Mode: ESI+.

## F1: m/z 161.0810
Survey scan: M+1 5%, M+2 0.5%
65.923 28
89.059 43 C4H9O2+
91.071 28
104.076 31
105.085 39
106.090 27
115.074 75 C6H11O2+
118.064 78
119.060 48
133.084 100 C6H13O3+
135.100 29
145.011 38
ID: The ion is C7H13O4+. Confidence 0.90. tR 14.1 min. Collision energy 15.

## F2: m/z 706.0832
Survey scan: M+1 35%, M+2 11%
73.015 12
97.044 16 C6H6F+
114.053 7 C5H8NO2+
119.052 8 C5H8FO2+
136.070 17
136.076 100
167.970 5
185.109 14 C9H14FN2O+
220.993 5
250.095 15
250.104 9
260.127 45
267.051 20
323.090 13
348.069 64
383.445 9
428.084 3
428.091 10
450.008 10
490.881 6
516.787 5
525.074 5
532.715 5
535.059 27
539.188 9
559.214 9
561.670 7
564.898 6
603.888 8
607.100 11
621.153 7
636.102 6
641.182 15
656.877 6
ID: Formula C26H29BrFN3O14 ([M+H]+), rings plus double bonds: 13. No structure assigned. tR 5.1 min. Collision energy 15.

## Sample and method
MS platform: Waters SYNAPT G2-S
